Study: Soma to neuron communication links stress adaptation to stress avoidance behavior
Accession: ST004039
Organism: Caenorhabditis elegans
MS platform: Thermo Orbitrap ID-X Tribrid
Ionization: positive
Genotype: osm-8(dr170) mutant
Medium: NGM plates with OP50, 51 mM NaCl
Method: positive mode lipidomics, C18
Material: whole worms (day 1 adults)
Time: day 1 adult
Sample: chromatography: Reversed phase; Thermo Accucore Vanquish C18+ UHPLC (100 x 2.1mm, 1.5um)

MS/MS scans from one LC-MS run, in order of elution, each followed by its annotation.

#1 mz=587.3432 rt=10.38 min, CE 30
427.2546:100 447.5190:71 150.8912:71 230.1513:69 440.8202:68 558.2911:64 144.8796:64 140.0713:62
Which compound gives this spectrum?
No annotation.

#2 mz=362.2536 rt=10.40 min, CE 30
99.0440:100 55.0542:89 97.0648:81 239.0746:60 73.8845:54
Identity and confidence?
The ion is C18H36NO6+.

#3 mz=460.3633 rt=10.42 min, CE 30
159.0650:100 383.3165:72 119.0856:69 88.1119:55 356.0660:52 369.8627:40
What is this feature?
The ion is C25H50NO6+.

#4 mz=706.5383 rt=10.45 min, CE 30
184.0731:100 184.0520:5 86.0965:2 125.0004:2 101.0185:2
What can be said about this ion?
phosphatidylcholine; PC 30:0; C38H76NO8P; [M+H]+.

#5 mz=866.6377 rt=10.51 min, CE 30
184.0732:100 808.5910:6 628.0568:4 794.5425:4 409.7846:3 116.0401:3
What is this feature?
Unknown.

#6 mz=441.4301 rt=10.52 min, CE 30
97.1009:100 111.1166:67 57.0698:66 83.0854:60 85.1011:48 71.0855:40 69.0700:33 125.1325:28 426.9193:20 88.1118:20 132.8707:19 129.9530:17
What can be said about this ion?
The ion is C28H57O3+.

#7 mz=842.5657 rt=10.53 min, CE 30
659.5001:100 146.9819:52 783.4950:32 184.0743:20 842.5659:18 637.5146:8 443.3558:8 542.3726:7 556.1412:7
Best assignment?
Likely formula C47H82NO8P ([M+Na]+, ion C47H82NNaO8P+). Likely class: Glycerophospholipids.

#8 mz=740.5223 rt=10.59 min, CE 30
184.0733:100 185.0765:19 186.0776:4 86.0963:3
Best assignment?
Likely formula C41H74NO8P ([M+H]+, ion C41H75NO8P+). Likely class: Glycerophospholipids.

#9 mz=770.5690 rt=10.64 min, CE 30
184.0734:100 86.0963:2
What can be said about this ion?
The ion is C43H81NO8P+. Likely class: Glycerophospholipids.

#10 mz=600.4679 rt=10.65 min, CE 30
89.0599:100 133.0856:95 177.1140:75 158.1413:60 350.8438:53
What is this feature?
The ion is C30H66NO10+.

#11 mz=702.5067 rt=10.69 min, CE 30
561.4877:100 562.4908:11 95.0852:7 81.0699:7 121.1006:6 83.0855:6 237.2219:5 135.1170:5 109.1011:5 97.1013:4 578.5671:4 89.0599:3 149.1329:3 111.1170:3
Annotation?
Level 3: PE 33:2 | C38H72NO8P | [M+H]+.

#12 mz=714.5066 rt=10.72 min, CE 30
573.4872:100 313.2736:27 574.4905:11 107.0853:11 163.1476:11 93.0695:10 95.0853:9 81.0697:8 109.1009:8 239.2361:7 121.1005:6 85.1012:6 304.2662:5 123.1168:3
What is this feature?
[M+H]+ of PE 34:3, C39H72NO8P (rule-based lipid annotation).

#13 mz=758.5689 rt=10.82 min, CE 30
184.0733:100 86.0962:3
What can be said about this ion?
[M+H]+ of PC 34:2, C42H80NO8P.

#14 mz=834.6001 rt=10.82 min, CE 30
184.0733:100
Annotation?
[M+H]+ of PC 40:6, C48H84NO8P.

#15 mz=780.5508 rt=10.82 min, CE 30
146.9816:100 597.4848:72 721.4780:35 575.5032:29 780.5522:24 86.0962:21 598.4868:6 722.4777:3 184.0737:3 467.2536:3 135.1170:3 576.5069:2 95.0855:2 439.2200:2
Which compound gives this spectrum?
Likely formula C42H80NO8P ([M+Na]+, ion C42H80NNaO8P+).

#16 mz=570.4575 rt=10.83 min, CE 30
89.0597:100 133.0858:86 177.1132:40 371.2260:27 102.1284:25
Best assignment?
The ion is C29H64NO9+.

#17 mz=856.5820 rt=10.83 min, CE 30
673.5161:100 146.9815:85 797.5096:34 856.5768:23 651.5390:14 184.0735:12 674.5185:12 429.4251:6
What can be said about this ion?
Likely formula C48H84NO8P ([M+Na]+, ion C48H84NNaO8P+).

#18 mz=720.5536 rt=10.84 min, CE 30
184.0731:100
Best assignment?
phosphatidylcholine; PC 31:0; C39H78NO8P; [M+H]+.

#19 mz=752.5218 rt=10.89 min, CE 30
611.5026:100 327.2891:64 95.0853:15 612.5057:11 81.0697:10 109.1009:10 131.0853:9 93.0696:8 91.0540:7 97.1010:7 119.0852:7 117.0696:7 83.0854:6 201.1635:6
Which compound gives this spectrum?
Fragments are those of a phosphatidylethanolamine. Mass fits PE 37:5, C42H74NO8P, as [M+H]+. Only the total of carbons and double bonds is known.

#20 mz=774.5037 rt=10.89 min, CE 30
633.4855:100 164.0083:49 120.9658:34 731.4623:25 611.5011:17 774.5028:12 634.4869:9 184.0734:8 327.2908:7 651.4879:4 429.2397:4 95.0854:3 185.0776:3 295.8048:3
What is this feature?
The ion is C42H74NNaO8P+.

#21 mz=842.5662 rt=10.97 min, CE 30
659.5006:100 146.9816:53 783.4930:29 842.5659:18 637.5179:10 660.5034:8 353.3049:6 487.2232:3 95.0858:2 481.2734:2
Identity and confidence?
Likely formula C47H82NO8P ([M+Na]+, ion C47H82NNaO8P+). Likely class: Glycerophospholipids.

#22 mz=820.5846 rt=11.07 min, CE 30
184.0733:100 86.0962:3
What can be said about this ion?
Likely formula C47H82NO8P ([M+H]+, ion C47H83NO8P+).

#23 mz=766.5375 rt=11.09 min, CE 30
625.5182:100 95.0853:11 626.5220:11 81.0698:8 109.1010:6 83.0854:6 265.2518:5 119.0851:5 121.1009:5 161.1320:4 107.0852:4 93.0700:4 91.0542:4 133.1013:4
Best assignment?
phosphatidylethanolamine; PE 38:5; C43H76NO8P; [M+H]+.

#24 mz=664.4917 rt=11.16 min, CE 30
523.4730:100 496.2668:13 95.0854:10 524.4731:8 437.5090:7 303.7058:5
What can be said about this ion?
PE 30:0, C35H70NO8P, [M+H]+; phosphatidylethanolamine by its class-specific fragments.

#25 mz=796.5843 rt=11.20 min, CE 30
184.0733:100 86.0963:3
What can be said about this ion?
Best ion formula, uncertain: C45H83NO8P+.

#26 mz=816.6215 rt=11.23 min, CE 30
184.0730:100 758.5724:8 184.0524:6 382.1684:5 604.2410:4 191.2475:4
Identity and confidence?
Unassigned.

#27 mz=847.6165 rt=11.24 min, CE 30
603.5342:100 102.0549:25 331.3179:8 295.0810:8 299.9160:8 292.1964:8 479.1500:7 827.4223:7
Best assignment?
Unassigned.

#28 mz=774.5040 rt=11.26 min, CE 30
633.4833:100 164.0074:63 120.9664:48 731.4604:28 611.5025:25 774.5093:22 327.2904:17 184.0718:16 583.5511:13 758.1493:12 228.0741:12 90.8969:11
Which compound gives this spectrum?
The ion is C42H74NNaO8P+. Likely class: Glycerophospholipids.

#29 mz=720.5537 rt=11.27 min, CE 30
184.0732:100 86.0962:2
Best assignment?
[M+H]+ of PC 31:0, C39H78NO8P.

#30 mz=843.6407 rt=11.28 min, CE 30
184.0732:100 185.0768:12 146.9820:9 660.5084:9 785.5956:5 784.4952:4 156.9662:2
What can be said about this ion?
No annotation.

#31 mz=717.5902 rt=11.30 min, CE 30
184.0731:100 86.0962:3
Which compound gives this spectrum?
Fragments are those of a sphingomyelin. Mass fits SM 35:1;O2, C40H81N2O6P, as [M+H]+.

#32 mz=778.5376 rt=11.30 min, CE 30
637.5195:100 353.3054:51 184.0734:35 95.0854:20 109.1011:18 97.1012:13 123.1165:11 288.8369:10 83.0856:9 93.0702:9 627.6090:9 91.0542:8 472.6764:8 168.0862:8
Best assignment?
The ion is C44H77NO8P+. Likely class: Glycerophospholipids.

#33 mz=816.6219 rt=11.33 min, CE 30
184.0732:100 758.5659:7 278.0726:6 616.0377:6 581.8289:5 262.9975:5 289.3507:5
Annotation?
Unknown.
